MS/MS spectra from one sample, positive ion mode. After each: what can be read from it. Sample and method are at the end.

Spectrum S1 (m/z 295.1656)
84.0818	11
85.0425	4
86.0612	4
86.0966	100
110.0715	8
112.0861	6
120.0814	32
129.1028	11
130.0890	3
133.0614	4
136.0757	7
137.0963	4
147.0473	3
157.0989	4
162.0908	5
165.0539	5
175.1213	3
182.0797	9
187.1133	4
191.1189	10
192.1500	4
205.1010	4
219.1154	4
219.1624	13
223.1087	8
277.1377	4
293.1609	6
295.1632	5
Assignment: Likely formula C15H22N2O4 ([M+H]+, ion C15H23N2O4+). Class: Carboxylic acids and derivatives. Retention time: 1.3 min.
Possible structures for C15H22N2O4 [M+H]+ (probability): H-Leu-Tyr-OH, CC(C)CC(N)C(=O)NC(Cc1ccc(O)cc1)C(=O)O, p=21% | Ile-Tyr, CCC(C)C(N)C(=O)NC(Cc1ccc(O)cc1)C(=O)O, p=5% | other, p=74%
Annotated peaks: 223.1087 = C11H15N2O3+ (C4H8O lost) | 219.1624 = C14H21NO+• | 191.1189 = C11H15N2O+ | 187.1133 = C13H15O+ | 165.0539 = C9H9O3+ | 162.0908 = C10H12NO+ | 136.0757 = C8H10NO+ | 133.0614 = C4H9N2O3+ | 129.1028 = C6H13N2O+ | 120.0814 = C8H10N+ | 86.0966 = C5H12N+ | 84.0818 = C5H10N+

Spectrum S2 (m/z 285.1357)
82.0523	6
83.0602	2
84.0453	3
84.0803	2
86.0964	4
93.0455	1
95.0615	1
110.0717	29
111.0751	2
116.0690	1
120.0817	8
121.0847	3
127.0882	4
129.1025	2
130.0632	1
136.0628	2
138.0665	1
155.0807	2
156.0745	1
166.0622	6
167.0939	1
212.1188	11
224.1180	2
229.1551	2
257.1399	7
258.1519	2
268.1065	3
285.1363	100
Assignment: Likely formula C15H16N4O2 ([M+H]+, ion C15H17N4O2+). Class: Carboxylic acids and derivatives. Retention time: 1.7 min.
Possible structures for C15H16N4O2 [M+H]+ (probability): CYCLO(-HIS-PHE), O=C1NC(Cc2cnc[nH]2)C(=O)NC1Cc1ccccc1, p=61% | other, p=39%
Annotated peaks: 285.1363 = C15H17N4O2+ (precursor) | 257.1399 = C14H17N4O+ (CO lost) | 224.1180 = C14H14N3+ (CH3NO2 lost) | 212.1188 = C13H14N3+ (C2H3NO2 lost) | 166.0622 = C7H8N3O2+ | 138.0665 = C6H8N3O+ | 120.0817 = C8H10N+ | 110.0717 = C5H8N3+ | 95.0615 = C5H7N2+ | 93.0455 = C5H5N2+ | 86.0964 = C5H12N+ | 84.0803 = C5H10N+ | 84.0453 = C4H6NO+ | 83.0602 = C4H7N2+

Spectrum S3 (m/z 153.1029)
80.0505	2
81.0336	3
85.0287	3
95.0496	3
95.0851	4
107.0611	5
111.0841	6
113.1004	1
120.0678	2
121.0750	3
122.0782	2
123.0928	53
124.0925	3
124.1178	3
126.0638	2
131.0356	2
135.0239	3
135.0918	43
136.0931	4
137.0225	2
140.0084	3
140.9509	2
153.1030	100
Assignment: Likely formula C8H12N2O ([M+H]+, ion C8H13N2O+). Retention time: 2.1 min.
Possible structures for C8H12N2O [M+H]+ (probability): 2-(3,6-dimethylpyrazin-2-yl)ethanol, Cc1cnc(C)c(CCO)n1, p=30% | 2-(5,6-dimethylpyrazin-2-yl)ethanol, Cc1ncc(CCO)nc1C, p=7% | Cc1cnc(CCO)c(C)n1 (in silico), p=6% | other, p=57%
Annotated peaks: 153.1030 = C8H13N2O+ (precursor) | 135.0918 = C8H11N2+ (H2O lost) | 123.0928 = C7H11N2+ (CH2O lost) | 107.0611 = C6H7N2+ (C2H6O lost) | 95.0851 = C7H11+ (CH2N2O lost) | 95.0496 = C6H7O+ (C2H6N2 lost) | 81.0336 = C5H5O+ (C3H8N2 lost)

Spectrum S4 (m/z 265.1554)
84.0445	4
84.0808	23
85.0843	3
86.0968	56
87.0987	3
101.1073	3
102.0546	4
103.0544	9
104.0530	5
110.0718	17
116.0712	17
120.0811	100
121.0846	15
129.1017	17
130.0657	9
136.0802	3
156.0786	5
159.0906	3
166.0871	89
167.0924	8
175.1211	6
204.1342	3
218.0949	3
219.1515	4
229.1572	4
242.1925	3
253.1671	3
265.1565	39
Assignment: Likely formula C14H20N2O3 ([M+H]+, ion C14H21N2O3+). Class: Carboxylic acids and derivatives. Retention time: 2.3 min.
Possible structures for C14H20N2O3 [M+H]+ (probability): Valylphenylalanine, CC(C)C(N)C(=O)NC(Cc1ccccc1)C(=O)O, p=30% | other, p=70%
Annotated peaks: 265.1565 = C14H21N2O3+ (precursor) | 166.0871 = C9H12NO2+ (C5H9NO lost) | 130.0657 = C9H8N+ | 129.1017 = C6H13N2O+ | 120.0811 = C8H10N+ | 116.0712 = C5H10NO2+ | 103.0544 = C8H7+ | 102.0546 = C4H8NO2+ | 86.0968 = C5H12N+ | 84.0808 = C5H10N+

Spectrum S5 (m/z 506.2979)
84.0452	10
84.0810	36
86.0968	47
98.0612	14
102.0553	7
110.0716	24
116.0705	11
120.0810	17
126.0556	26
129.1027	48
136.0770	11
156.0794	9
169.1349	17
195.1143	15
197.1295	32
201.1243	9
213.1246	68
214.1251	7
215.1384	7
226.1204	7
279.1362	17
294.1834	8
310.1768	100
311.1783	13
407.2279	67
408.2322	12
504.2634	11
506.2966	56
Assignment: Likely formula C25H39N5O6 ([M+H]+, ion C25H40N5O6+). Class: Polypeptides. Retention time: 2.4 min.
Possible structures for C25H39N5O6 [M+H]+ (probability): CC(C)C(N)C(=O)N1CCCC1C(=O)N1CCCC1C(=O)N1CCCC1C(=O)N1CCCC1C(=O)O (in silico), p=20% | other, p=80%
Annotated peaks: 506.2966 = C25H40N5O6+ (precursor) | 407.2279 = C20H31N4O5+ (C5H9NO lost) | 310.1768 = C15H24N3O4+ | 279.1362 = C14H19N2O4+ | 213.1246 = C10H17N2O3+ | 201.1243 = C9H17N2O3+ | 197.1295 = C10H17N2O2+ | 195.1143 = C10H15N2O2+ | 169.1349 = C9H17N2O+ | 136.0770 = C8H10NO+ | 129.1027 = C6H13N2O+ | 126.0556 = C6H8NO2+ | 120.0810 = C8H10N+ | 116.0705 = C5H10NO2+ | 110.0716 = C5H8N3+ | 102.0553 = C4H8NO2+ | 98.0612 = C5H8NO+ | 86.0968 = C5H12N+ | 84.0810 = C5H10N+ | 84.0452 = C4H6NO+

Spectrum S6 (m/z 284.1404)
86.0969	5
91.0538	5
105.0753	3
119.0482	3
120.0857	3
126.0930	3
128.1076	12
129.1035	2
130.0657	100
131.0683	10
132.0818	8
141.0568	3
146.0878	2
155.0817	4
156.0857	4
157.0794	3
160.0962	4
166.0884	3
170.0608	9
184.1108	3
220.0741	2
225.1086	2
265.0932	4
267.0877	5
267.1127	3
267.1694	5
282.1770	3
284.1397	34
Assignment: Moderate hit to cyclo(L-Trp-L-Pro), O=C1NC(Cc2c[nH]c3ccccc23)C(=O)N2CCCC12; C16H17N3O2 as [M+H]+. The formula is firmer than the structure. Compound class: Organic acids and derivatives > Carboxylic acids and derivatives. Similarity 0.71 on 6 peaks. Retention time: 2.8 min.
Annotated peaks: 284.1397 = C16H18N3O2+ (precursor) | 170.0608 = C11H8NO+ | 155.0817 = C7H11N2O2+ | 132.0818 = C9H10N+ | 130.0657 = C9H8N+

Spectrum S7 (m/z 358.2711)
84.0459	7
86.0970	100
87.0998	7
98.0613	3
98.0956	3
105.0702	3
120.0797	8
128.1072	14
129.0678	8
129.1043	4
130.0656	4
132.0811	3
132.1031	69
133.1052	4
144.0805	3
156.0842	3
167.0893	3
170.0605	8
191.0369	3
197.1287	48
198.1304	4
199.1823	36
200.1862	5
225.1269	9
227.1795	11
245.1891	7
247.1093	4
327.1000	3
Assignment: Likely formula C18H35N3O4 ([M+H]+, ion C18H36N3O4+). Retention time: 2.8 min.
Possible structures for C18H35N3O4 [M+H]+ (probability): Leu-leu-leu, CC(C)CC(N)C(=O)NC(CC(C)C)C(=O)NC(CC(C)C)C(=O)O, p=6% | Ile-Ile-Ile, CCC(C)C(N)C(=O)NC(C(=O)NC(C(=O)O)C(C)CC)C(C)CC, p=5% | other, p=89%
Annotated peaks: 227.1795 = C17H23+ | 197.1287 = C10H17N2O2+ | 170.0605 = C11H8NO+ | 132.1031 = C6H14NO2+ | 128.1072 = C7H14NO+ | 86.0970 = C5H12N+

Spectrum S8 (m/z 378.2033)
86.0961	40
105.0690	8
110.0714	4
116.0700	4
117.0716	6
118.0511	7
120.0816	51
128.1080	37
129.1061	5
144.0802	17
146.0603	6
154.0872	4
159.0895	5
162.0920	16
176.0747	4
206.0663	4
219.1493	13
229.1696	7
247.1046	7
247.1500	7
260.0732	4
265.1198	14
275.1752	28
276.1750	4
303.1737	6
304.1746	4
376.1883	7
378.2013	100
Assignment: Likely formula C19H27N3O5 ([M+H]+, ion C19H28N3O5+). Retention time: 2.8 min.
Annotated peaks: 378.2013 = C19H28N3O5+ (precursor) | 275.1752 = C16H23N2O2+ | 265.1198 = C13H17N2O4+ | 229.1696 = C15H21N2+ | 219.1493 = C13H19N2O+ | 162.0920 = C10H12NO+ | 154.0872 = C8H12NO2+ | 146.0603 = C9H8NO+ | 144.0802 = C10H10N+ | 128.1080 = C7H14NO+ | 120.0816 = C8H10N+ | 118.0511 = C4H8NO3+ | 116.0700 = C5H10NO2+ | 110.0714 = C5H8N3+ | 86.0961 = C5H12N+

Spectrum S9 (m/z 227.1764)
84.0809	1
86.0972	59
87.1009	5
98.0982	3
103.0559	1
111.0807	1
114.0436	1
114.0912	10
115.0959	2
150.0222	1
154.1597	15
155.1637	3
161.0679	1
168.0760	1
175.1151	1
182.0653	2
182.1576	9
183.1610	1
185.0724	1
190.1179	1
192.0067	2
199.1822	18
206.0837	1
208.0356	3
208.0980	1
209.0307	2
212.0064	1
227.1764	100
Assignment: Likely formula C12H22N2O2 ([M+H]+, ion C12H23N2O2+). Class: Carboxylic acids and derivatives. Retention time: 2.9 min.
Possible structures for C12H22N2O2 [M+H]+ (probability): Cyclo(L-leucyl-leucyl), CC(C)CC1NC(=O)C(CC(C)C)NC1=O, p=51% | Cyclo-(Leu-Ile), CCC(C)C1N=C(O)C(CC(C)C)N=C1O, p=4% | other, p=45%
Annotated peaks: 227.1764 = C12H23N2O2+ (precursor) | 154.1597 = C10H20N+ (C2H3NO2 lost) | 114.0912 = C6H12NO+ | 86.0972 = C5H12N+

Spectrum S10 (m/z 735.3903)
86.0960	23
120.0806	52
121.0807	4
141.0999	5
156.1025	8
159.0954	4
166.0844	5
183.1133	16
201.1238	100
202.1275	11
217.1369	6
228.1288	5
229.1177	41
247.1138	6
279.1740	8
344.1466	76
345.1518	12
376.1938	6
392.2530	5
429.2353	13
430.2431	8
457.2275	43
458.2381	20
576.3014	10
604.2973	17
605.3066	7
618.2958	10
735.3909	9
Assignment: Likely formula C35H54N6O11 ([M+H]+, ion C35H55N6O11+). Class: Polypeptides. Retention time: 3.0 min.
Annotated peaks: 735.3909 = C35H55N6O11+ (precursor) | 604.2973 = C29H42N5O9+ | 344.1466 = C14H22N3O7+ | 279.1740 = C20H23O+ | 247.1138 = C18H15O+ | 229.1177 = C10H17N2O4+ | 201.1238 = C9H17N2O3+ | 183.1133 = C9H15N2O2+ | 156.1025 = C8H14NO2+ | 120.0806 = C8H10N+ | 86.0960 = C5H12N+

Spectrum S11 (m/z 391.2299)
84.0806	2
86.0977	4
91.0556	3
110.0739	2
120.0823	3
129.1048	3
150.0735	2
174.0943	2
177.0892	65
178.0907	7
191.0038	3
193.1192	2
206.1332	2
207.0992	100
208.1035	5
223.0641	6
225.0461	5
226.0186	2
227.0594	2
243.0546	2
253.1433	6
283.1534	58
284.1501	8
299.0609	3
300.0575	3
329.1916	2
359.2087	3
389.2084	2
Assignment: Level 3: C15H30N6O6 | [M+H]+ | Hexa(methoxymethyl)melamine or isomer | COCN(COC)c1nc(N(COC)COC)nc(N(COC)COC)n1. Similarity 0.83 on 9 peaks. Retention time: 3.2 min.
Annotated peaks: 283.1534 = C13H21N3O4+• | 177.0892 = C7H9N6+

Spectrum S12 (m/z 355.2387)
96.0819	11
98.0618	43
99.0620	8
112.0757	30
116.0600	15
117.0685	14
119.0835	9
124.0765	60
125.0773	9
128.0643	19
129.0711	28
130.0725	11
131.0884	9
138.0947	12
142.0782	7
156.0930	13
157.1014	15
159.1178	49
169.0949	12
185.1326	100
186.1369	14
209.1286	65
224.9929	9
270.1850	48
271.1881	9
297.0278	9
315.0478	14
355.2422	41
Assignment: Composition C22H31N2O2+; not identified further. Retention time: 3.7 min.
Annotated peaks: 355.2422 = C22H31N2O2+ (precursor) | 270.1850 = C18H24NO+ (C4H7NO lost) | 209.1286 = C11H17N2O2+ | 185.1326 = C14H17+ | 159.1178 = C12H15+ | 157.1014 = C12H13+ | 156.0930 = C12H12+• | 129.0711 = C10H9+ | 124.0765 = C7H10NO+ | 112.0757 = C6H10NO+ | 96.0819 = C6H10N+

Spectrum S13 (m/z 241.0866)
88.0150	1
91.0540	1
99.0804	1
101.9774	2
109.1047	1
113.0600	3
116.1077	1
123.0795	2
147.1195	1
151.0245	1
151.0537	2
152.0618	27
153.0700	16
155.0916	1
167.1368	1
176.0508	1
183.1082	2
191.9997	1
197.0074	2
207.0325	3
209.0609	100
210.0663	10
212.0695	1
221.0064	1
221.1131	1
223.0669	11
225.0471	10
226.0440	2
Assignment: Likely formula C15H12O3 ([M+H]+, ion C15H13O3+). Retention time: 3.8 min.
Possible structures for C15H12O3 [M+H]+ (probability): Methyl 2-benzoylbenzoate, COC(=O)c1ccccc1C(=O)c1ccccc1, p=37% | other, p=63%
Annotated peaks: 209.0609 = C14H9O2+ (CH4O lost) | 153.0700 = C12H9+ (C3H4O3 lost) | 152.0618 = C12H8+•

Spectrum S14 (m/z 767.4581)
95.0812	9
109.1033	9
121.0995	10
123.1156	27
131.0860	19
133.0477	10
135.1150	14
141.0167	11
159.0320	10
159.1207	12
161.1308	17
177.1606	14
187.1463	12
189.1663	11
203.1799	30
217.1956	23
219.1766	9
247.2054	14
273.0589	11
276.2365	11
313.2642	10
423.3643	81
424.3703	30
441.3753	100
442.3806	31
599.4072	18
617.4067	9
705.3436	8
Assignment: Composition C41H67O13+; not identified further. Retention time: 3.8 min.
Annotated peaks: 617.4067 = C36H57O8+ | 599.4072 = C40H55O4+ | 441.3753 = C30H49O2+ | 423.3643 = C30H47O+ | 247.2054 = C17H27O+ | 217.1956 = C16H25+ | 203.1799 = C15H23+ | 131.0860 = C10H11+

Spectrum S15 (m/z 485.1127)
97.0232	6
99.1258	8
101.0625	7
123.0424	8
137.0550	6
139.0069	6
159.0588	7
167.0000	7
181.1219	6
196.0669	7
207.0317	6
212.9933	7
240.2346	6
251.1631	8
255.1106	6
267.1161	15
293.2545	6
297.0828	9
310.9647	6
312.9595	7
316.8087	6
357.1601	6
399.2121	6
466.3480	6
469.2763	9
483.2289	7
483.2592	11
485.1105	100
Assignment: Composition C23H21F3N2NaO3S+; not identified further. This ion alone may not settle the call. Retention time: 6.7 min.
Annotated peaks: 485.1105 = C23H21F3N2NaO3S+ (precursor) | 357.1601 = C21H20F3N2+ | 181.1219 = C11H17O2+ | 137.0550 = C4H10FN2S+

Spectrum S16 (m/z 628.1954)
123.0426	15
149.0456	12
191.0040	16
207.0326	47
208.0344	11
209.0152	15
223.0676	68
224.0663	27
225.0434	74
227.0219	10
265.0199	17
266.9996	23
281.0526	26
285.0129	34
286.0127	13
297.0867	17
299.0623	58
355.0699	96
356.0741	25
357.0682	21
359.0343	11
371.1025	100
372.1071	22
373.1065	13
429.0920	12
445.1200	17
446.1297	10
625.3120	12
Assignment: Unassigned. Retention time: 7.8 min.

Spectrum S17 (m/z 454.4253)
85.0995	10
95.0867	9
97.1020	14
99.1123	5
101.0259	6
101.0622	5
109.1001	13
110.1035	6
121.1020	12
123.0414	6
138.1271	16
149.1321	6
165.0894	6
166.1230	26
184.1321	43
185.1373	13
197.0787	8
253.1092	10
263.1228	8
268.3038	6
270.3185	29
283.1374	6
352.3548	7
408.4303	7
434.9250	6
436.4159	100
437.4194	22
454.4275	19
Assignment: Composition C28H56NO3+; not identified further. Retention time: 7.9 min.
Annotated peaks: 454.4275 = C28H56NO3+ (precursor) | 436.4159 = C28H54NO2+ (H2O lost) | 166.1230 = C10H16NO+ | 149.1321 = C11H17+ | 138.1271 = C9H16N+ | 121.1020 = C9H13+ | 97.1020 = C7H13+ | 95.0867 = C7H11+

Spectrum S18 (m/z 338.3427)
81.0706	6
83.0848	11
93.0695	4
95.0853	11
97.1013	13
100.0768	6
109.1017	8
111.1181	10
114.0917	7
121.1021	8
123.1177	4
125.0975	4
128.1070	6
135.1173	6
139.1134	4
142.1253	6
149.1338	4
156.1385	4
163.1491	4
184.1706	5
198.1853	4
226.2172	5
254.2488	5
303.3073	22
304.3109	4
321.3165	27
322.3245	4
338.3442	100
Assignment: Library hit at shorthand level: FA 22:1 amide | C22H43NO | [M+H]+. Belongs to fatty acid amide. Retention time: 8.0 min.
Annotated peaks: 338.3442 = C22H44NO+ (precursor) | 321.3165 = C22H41O+ (NH3 lost) | 254.2488 = C16H32NO+ (C6H12 lost) | 226.2172 = C14H28NO+ | 198.1853 = C12H24NO+ | 184.1706 = C11H22NO+ | 163.1491 = C12H19+ | 156.1385 = C9H18NO+ | 149.1338 = C11H17+ | 135.1173 = C10H15+ | 128.1070 = C7H14NO+ | 123.1177 = C9H15+ | 121.1021 = C9H13+ | 114.0917 = C6H12NO+ | 111.1181 = C8H15+ | 109.1017 = C8H13+ | 100.0768 = C5H10NO+ | 97.1013 = C7H13+ | 95.0853 = C7H11+ | 93.0695 = C7H9+ | 83.0848 = C6H11+ | 81.0706 = C6H9+

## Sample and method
Acquired on: maXis
Method: maXis
Run type: blank
Study: UCSF E lenta cultures of 30 isolates
Accession: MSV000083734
